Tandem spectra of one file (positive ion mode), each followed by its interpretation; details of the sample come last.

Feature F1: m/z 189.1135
Low [up to 5%]: 80.0500 118.9496 120.9648 121.9729 125.0716 168.0558
Mid [5 to 25%]: 66.0345 [C4H4N+]
High [25 to 60%]: 107.0607 [C6H7N2+ (C4H6N2 lost)] 189.1136 [C10H13N4+ (precursor)]
Top [over 60%]: 148.0870 [C8H10N3+ (C2H3N lost)]
Annotation: The ion is C10H13N4+. RT 14.5 min.

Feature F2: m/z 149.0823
Mid [5 to 25%]: 65.0392 [C5H5+ (C2H4N4 lost)] 85.0763 108.0557 [C5H6N3+ (C2H3N lost)] 108.0682 [C6H8N2+•] 121.0386 122.0711 [C6H8N3+ (HCN lost)] 140.0817
High [25 to 60%]: 121.0283 149.0832 [C7H9N4+ (precursor)]
Top [over 60%]: 67.0297 [C3H3N2+ (C4H6N2 lost)]
Annotation: The ion is C7H9N4+. RT 12.6 min.
Candidates for C7H8N4 [M+H]+, with the chance of each: (2,6-dimethylpyrimidin-4-yl)cyanamide, Cc1cc(NC#N)nc(C)n1 (0.40); 5,7-dimethyl-[1,2,4]triazolo[1,5-a]pyrimidine, Cc1cc(C)n2ncnc2n1 (0.08); (4,6-Dimethylpyrimidin-2-yl)cyanamide, Cc1cc(C)nc(NC#N)n1 (0.06); none of these (0.46)

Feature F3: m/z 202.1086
Low [up to 5%]: 68.0501 73.0290 119.0605 121.0639 134.0711
Mid [5 to 25%]: 93.0451 [C5H5N2+] 120.0557 [C6H6N3+ (C4H6N2 lost)] 179.0928 202.1083 [C10H12N5+ (precursor)]
Top [over 60%]: 161.0822 [C8H9N4+ (C2H3N lost)]
Annotation: The ion is C10H12N5+. RT 13.6 min.

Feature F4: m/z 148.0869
Low [up to 5%]: 58.0659 100.0416 124.9678 128.0941
Mid [5 to 25%]: 108.0682 123.9646 140.0582
High [25 to 60%]: 107.0607 [C6H7N2+ (C2H3N lost)]
Top [over 60%]: 66.0345 [C4H4N+ (C4H6N2 lost)] 148.0869 [C8H10N3+ (precursor)]
Annotation: The ion is C8H10N3+. RT 14.4 min.

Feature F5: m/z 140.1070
Mid [5 to 25%]: 59.0609 69.0341 [C4H5O+ (C4H9N lost)] 82.0657 [C5H8N+ (C3H6O lost)] 97.0652 [C6H9O+ (C2H5N lost)] 98.0717 99.0921 116.9721 122.0716
High [25 to 60%]: 58.0658 [C3H8N+ (C5H6O lost)]
Top [over 60%]: 140.1070 [C8H14NO+ (precursor)]
Annotation: The ion is C8H14NO+. RT 14.4 min.

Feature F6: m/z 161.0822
Mid [5 to 25%]: 96.0448 119.0607 [C7H7N2+ (CH2N2 lost)] 121.0639 [C6H7N3+•] 134.0712 [C7H8N3+ (HCN lost)] 138.0661
High [25 to 60%]: 93.0452 [C5H5N2+ (C3H4N2 lost)]
Top [over 60%]: 68.0501 [C4H6N+ (C4H3N3 lost)] 79.0296 [C4H3N2+ (C4H6N2 lost)] 120.0558 [C6H6N3+ (C2H3N lost)] 161.0821 [C8H9N4+ (precursor)]
Annotation: The ion is C8H9N4+. RT 13.6 min.

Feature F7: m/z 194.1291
Mid [5 to 25%]: 58.0658 [C3H8N+] 82.0656 [C5H8N+] 93.0703 [C7H9+] 112.0756 [C6H10NO+ (C4H6N2 lost)] 135.1165
High [25 to 60%]: 71.0497 [C4H7O+]
Top [over 60%]: 194.1292 [C10H16N3O+ (precursor)]
Annotation: The ion is C10H16N3O+. RT 13.7 min.

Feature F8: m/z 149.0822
Low [up to 5%]: 68.0502 85.0764 91.0579 107.0604 108.0559 111.0447
Mid [5 to 25%]: 108.0686 [C6H8N2+•] 122.0711 [C6H8N3+ (HCN lost)] 149.0835 [C7H9N4+ (precursor)]
Top [over 60%]: 67.0297 [C3H3N2+ (C4H6N2 lost)]
Annotation: The ion is C7H9N4+. RT 14.3 min.
Candidates for C7H8N4 [M+H]+, with the chance of each: (2,6-dimethylpyrimidin-4-yl)cyanamide, Cc1cc(NC#N)nc(C)n1 (0.26); (4,6-Dimethylpyrimidin-2-yl)cyanamide, Cc1cc(C)nc(NC#N)n1 (0.12); 5,7-dimethyl-[1,2,4]triazolo[1,5-a]pyrimidine, Cc1cc(C)n2ncnc2n1 (0.09); none of these (0.53)

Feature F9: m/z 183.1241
Mid [5 to 25%]: 131.9744 155.9744 183.1237 [C8H15N4O+ (precursor)]
High [25 to 60%]: 59.0611 [C2H7N2+] 84.0449 [C4H6NO+ (C4H9N3 lost)] 101.0713 [C4H9N2O+ (C4H6N2 lost)] 113.9640 124.0870 [C6H10N3+ (C2H5NO lost)] 142.0976 [C6H12N3O+ (C2H3N lost)]
Top [over 60%]: 125.0711 [C6H9N2O+ (C2H6N2 lost)]
Annotation: The ion is C8H15N4O+. This ion alone may not settle the call. RT 14.5 min.

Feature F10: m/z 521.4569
High [25 to 60%]: 55.0549 [C4H7+] 67.0549 [C5H7+] 85.1018 [C6H13+]
Top [over 60%]: 57.0706 [C4H9+] 69.0705 [C5H9+] 71.0862 [C5H11+] 81.0704 [C6H9+] 83.0861 [C6H11+] 95.0860 [C7H11+] 109.1015 [C8H13+]
Annotation: Likely formula C33H62O5 ([M+H-H2O]+, ion C33H61O4+). Class: Glycerolipids. RT 14.5 min.

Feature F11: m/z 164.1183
Low [up to 5%]: 55.0377 55.0550 [C4H7+] 59.9856 81.0452 [C4H5N2+ (C5H9N lost)] 122.0712 [C6H8N3+ (C3H6 lost)] 123.0561
Mid [5 to 25%]: 54.0346 [C3H4N+] 82.0657 [C5H8N+ (C4H6N2 lost)]
High [25 to 60%]: 123.0919 [C7H11N2+ (C2H3N lost)]
Top [over 60%]: 164.1183 [C9H14N3+ (precursor)]
Annotation: The ion is C9H14N3+. RT 13.6 min.

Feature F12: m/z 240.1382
Low [up to 5%]: 85.0703 101.0840
Mid [5 to 25%]: 57.0705 [C4H9+] 93.0575 [C6H7N+•] 119.0854 [C9H11+] 167.0729 [C12H9N+•] 197.1196 [C14H15N+•] 212.1433 [C15H18N+ (CO lost)]
High [25 to 60%]: 184.0762 [C12H10NO+ (C4H8 lost)]
Top [over 60%]: 240.1381 [C16H18NO+ (precursor)]
Annotation: Ion C16H18NO+; neutral C16H17NO, RDBE 9; structure open. RT 12.9 min.

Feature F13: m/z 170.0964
Low [up to 5%]: 65.0391 [C5H5+] 98.0715 114.1274 143.0858 [C11H11+ (HCN lost)] 153.0698 [C12H9+ (NH3 lost)]
Mid [5 to 25%]: 92.0499 [C6H6N+ (C6H6 lost)] 93.0577 [C6H7N+•]
Top [over 60%]: 170.0963 [C12H12N+ (precursor)]
Annotation: Diphenylamine, C12H11N, [M+H]+, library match (level 2). SMILES c1ccc(Nc2ccccc2)cc1. Compound class: Benzenoids > Benzene and substituted derivatives. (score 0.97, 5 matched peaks). RT 13.0 min.

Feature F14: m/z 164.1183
Low [up to 5%]: 55.0378 55.0548 [C4H7+] 79.9854 81.0452 [C4H5N2+ (C5H9N lost)] 91.9592 104.9207
Mid [5 to 25%]: 54.0345 [C3H4N+] 82.0656 [C5H8N+ (C4H6N2 lost)]
High [25 to 60%]: 123.0918 [C7H11N2+ (C2H3N lost)]
Top [over 60%]: 164.1184 [C9H14N3+ (precursor)]
Annotation: The ion is C9H14N3+. RT 13.0 min.

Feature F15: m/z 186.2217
Low [up to 5%]: 104.1139 174.1242
Mid [5 to 25%]: 57.0706 [C4H9+] 58.0657 [C3H8N+] 71.0861 [C5H11+] 154.0859
Top [over 60%]: 186.2217 [C12H28N+ (precursor)]
Annotation: The ion is C12H28N+. Class: Organonitrogen compounds. RT 14.3 min.

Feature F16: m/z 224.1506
Mid [5 to 25%]: 100.0874 [C4H10N3+] 101.0714 [C4H9N2O+] 155.9748 166.0974 [C8H12N3O+ (C2H6N2 lost)] 177.9565 200.9723
High [25 to 60%]: 59.0611 [C2H7N2+] 60.0451 [C2H6NO+] 124.0871 [C6H10N3+]
Top [over 60%]: 125.0712 [C6H9N2O+ (C4H9N3 lost)]
Annotation: The ion is C10H18N5O+. This ion alone may not settle the call. RT 14.5 min.

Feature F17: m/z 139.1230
Low [up to 5%]: 100.0758 121.0394
Mid [5 to 25%]: 70.0655 [C4H8N+ (C4H7N lost)] 111.0922 [C6H11N2+ (C2H4 lost)]
High [25 to 60%]: 98.0968 [C6H12N+ (C2H3N lost)]
Top [over 60%]: 139.1230 [C8H15N2+ (precursor)]
Annotation: The ion is C8H15N2+. RT 14.0 min.

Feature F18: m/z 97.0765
Low [up to 5%]: 54.0346 [C3H4N+ (C2H5N lost)] 55.0548 57.0580 68.0503 [C4H6N+ (CH3N lost)] 69.0454 [C3H5N2+ (C2H4 lost)] 82.0531
Mid [5 to 25%]: 70.0658 [C4H8N+ (HCN lost)] 80.0500 [C5H6N+ (NH3 lost)]
High [25 to 60%]: 56.0502 [C3H6N+ (C2H3N lost)]
Top [over 60%]: 97.0764 [C5H9N2+ (precursor)]
Annotation: The ion is C5H9N2+. RT 14.1 min.

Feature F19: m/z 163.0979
Low [up to 5%]: 98.0715 [C4H8N3+ (C4H3N lost)]
Mid [5 to 25%]: 82.0530 122.0471 123.0794 136.0870 [C7H10N3+ (HCN lost)] 140.0817
High [25 to 60%]: 81.0453 [C4H5N2+ (C4H6N2 lost)] 122.0714 [C6H8N3+ (C2H3N lost)] 163.0977 [C8H11N4+ (precursor)]
Top [over 60%]: 54.0345 [C3H4N+]
Annotation: The ion is C8H11N4+. RT 12.7 min.

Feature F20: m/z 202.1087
Mid [5 to 25%]: 58.0657 [C3H8N+] 73.0290 93.0450 [C5H5N2+] 120.0558 [C6H6N3+ (C4H6N2 lost)] 121.0633 130.0863 134.0714 [C7H8N3+ (C3H4N2 lost)] 179.0927 202.1072 [C10H12N5+ (precursor)]
Top [over 60%]: 161.0822 [C8H9N4+ (C2H3N lost)]
Annotation: The ion is C10H12N5+. This ion alone may not settle the call. RT 12.8 min.

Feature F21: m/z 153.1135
Mid [5 to 25%]: 85.0763 [C4H9N2+ (C3H4N2 lost)] 124.0870 [C6H10N3+ (CH3N lost)]
High [25 to 60%]: 70.0657 [C4H8N+ (C3H5N3 lost)] 95.0606 [C5H7N2+ (C2H6N2 lost)] 111.0794 111.0918 [C6H11N2+ (CH2N2 lost)] 136.0872 [C7H10N3+ (NH3 lost)]
Top [over 60%]: 110.0716 [C5H8N3+ (C2H5N lost)] 112.0872 [C5H10N3+ (C2H3N lost)] 153.1140 [C7H13N4+ (precursor)]
Annotation: The ion is C7H13N4+. RT 12.8 min.

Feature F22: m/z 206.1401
Low [up to 5%]: 116.0530
Mid [5 to 25%]: 59.0610 [C2H7N2+] 66.0345 [C4H4N+] 189.1134 [C10H13N4+ (NH3 lost)] 206.1403 [C10H16N5+ (precursor)]
High [25 to 60%]: 107.0607 [C6H7N2+ (C4H9N3 lost)]
Top [over 60%]: 83.0609 [C4H7N2+] 124.0871 [C6H10N3+ (C4H6N2 lost)] 148.0869 [C8H10N3+ (C2H6N2 lost)] 165.1136 [C8H13N4+ (C2H3N lost)]
Annotation: The ion is C10H16N5+. RT 14.4 min.

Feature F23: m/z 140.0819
Low [up to 5%]: 69.0339 [C4H5O+ (C2H5N3 lost)] 71.0610 [C3H7N2+ (C3H3NO lost)]
Mid [5 to 25%]: 57.0453 [C2H5N2+ (C4H5NO lost)] 58.0295 [C2H4NO+ (C4H6N2 lost)] 58.0658 [C3H8N+ (C3H2N2O lost)] 99.0559 [C4H7N2O+ (C2H3N lost)] 116.9723 140.0816 [C6H10N3O+ (precursor)]
High [25 to 60%]: 122.0714 [C6H8N3+ (H2O lost)]
Top [over 60%]: 98.0717 [C4H8N3+ (C2H2O lost)]
Annotation: Likely formula C6H9N3O ([M+H]+, ion C6H10N3O+). Class: Organonitrogen compounds. RT 12.8 min.
Candidates for C6H9N3O [M+H]+, with the chance of each: N-(1-methylpyrazol-4-yl)acetamide, CC(=O)Nc1cnn(C)c1 (0.07); N-(2-methyl-1H-imidazol-5-yl)acetamide, CC(=O)Nc1cnc(C)[nH]1 (0.06); none of these (0.87)

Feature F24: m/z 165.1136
Mid [5 to 25%]: 59.0611 [C2H7N2+] 66.0345 [C4H4N+ (C4H9N3 lost)]
High [25 to 60%]: 83.0609 [C4H7N2+ (C4H6N2 lost)] 165.1136 [C8H13N4+ (precursor)]
Top [over 60%]: 107.0607 [C6H7N2+ (C2H6N2 lost)] 124.0871 [C6H10N3+ (C2H3N lost)] 148.0869 [C8H10N3+ (NH3 lost)]
Annotation: The ion is C8H13N4+. RT 14.5 min.

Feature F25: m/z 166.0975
Low [up to 5%]: 84.0640 108.0642 123.0790
Mid [5 to 25%]: 83.0609 [C4H7N2+ (C4H5NO lost)] 84.0450 [C4H6NO+ (C4H6N2 lost)] 107.0607 [C6H7N2+ (C2H5NO lost)] 125.0715 [C6H9N2O+ (C2H3N lost)] 148.0871 [C8H10N3+ (H2O lost)]
High [25 to 60%]: 166.0976 [C8H12N3O+ (precursor)]
Top [over 60%]: 124.0870 [C6H10N3+ (C2H2O lost)]
Annotation: The ion is C8H12N3O+. Class: Organonitrogen compounds. RT 14.4 min.

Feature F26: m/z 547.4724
High [25 to 60%]: 55.0550 [C4H7+] 93.0704 [C7H9+] 97.1017 [C7H13+] 109.1015 [C8H13+] 121.1015 [C9H13+]
Top [over 60%]: 67.0549 [C5H7+] 69.0706 [C5H9+] 81.0705 [C6H9+] 83.0861 [C6H11+] 95.0860 [C7H11+]
Annotation: Likely formula C35H64O5 ([M+H-H2O]+, ion C35H63O4+). Class: Glycerolipids. RT 14.5 min.

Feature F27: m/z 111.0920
Low [up to 5%]: 55.0546 [C4H7+ (C2H4N2 lost)] 63.0296 84.0808 88.0044 96.0684 97.0098
Mid [5 to 25%]: 83.0610 [C4H7N2+ (C2H4 lost)]
High [25 to 60%]: 70.0657 [C4H8N+ (C2H3N lost)]
Top [over 60%]: 111.0920 [C6H11N2+ (precursor)]
Annotation: The ion is C6H11N2+. RT 14.4 min.

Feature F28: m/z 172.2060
Low [up to 5%]: 58.0657 [C3H8N+] 72.0448 89.0713 99.0814 100.0840 107.9913
Mid [5 to 25%]: 57.0706 [C4H9+] 71.0863 [C5H11+] 85.1016 [C6H13+ (C5H13N lost)]
Top [over 60%]: 172.2061 [C11H26N+ (precursor)]
Annotation: Likely formula C11H25N ([M+H]+, ion C11H26N+). Class: Organonitrogen compounds. RT 12.7 min.
Candidates for C11H25N [M+H]+, with the chance of each: N,N-dimethylnonan-1-amine, CCCCCCCCCN(C)C (0.05); undecan-1-amine, CCCCCCCCCCCN (0.05); N-ethylnonan-2-amine, CCCCCCCC(C)NCC (0.04); none of these (0.86)

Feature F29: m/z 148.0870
Mid [5 to 25%]: 66.0344 [C4H4N+ (C4H6N2 lost)] 67.0299 [C3H3N2+ (C5H7N lost)] 77.9724 124.9688
Top [over 60%]: 107.0606 [C6H7N2+ (C2H3N lost)] 148.0870 [C8H10N3+ (precursor)]
Annotation: The ion is C8H10N3+. RT 13.6 min.

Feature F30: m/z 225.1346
Low [up to 5%]: 126.0551 166.0976 225.1308
Mid [5 to 25%]: 59.0610 [C2H7N2+] 84.0449 [C4H6NO+] 167.0815 [C8H11N2O2+ (C2H6N2 lost)] 210.1276
High [25 to 60%]: 124.0871 [C6H10N3+]
Top [over 60%]: 125.0711 [C6H9N2O+]
Annotation: The ion is C10H17N4O2+. This ion alone may not settle the call. RT 14.4 min.

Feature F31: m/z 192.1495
Low [up to 5%]: 91.9511 133.0164 149.0820 151.1235 [C9H15N2+ (C2H3N lost)] 174.1482 182.9953
Mid [5 to 25%]: 83.0859 [C6H11+] 110.0714 [C5H8N3+ (C6H10 lost)]
High [25 to 60%]: 110.0968 [C7H12N+ (C4H6N2 lost)]
Top [over 60%]: 192.1498 [C11H18N3+ (precursor)]
Annotation: The ion is C11H18N3+. RT 13.6 min.
Candidates for C11H17N3 [M+H]+, with the chance of each: 2-cyclohexyl-4,6-dimethyl-1,3,5-triazine, Cc1nc(C)nc(C2CCCCC2)n1 (0.24); 2,2-dimethyl-5-(2-methylimidazol-1-yl)pentanenitrile, Cc1nccn1CCCC(C)(C)C#N (0.04); none of these (0.72)

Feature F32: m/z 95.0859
Low [up to 5%]: 61.9746
Mid [5 to 25%]: 54.0345 68.0501 93.0702
High [25 to 60%]: 55.0550 [C4H7+ (C3H4 lost)]
Top [over 60%]: 67.0548 [C5H7+ (C2H4 lost)] 95.0859 [C7H11+ (precursor)]
Annotation: The ion is C7H11+. RT 16.6 min.
Candidates for C7H12O [M+H-H2O]+, with the chance of each: 2E,4Z-Heptadien-1-ol, CCC=CC=CCO (0.10); none of these (0.90)

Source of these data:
Mass spectrometer: Q Exactive HF
Preparation in this study: Cells extracted with 20% or 80% methanol; LC-MS/MS on a Q Exactive HF.
Run type: medium control
Extract: 20% methanol
Medium: BG11
Dataset: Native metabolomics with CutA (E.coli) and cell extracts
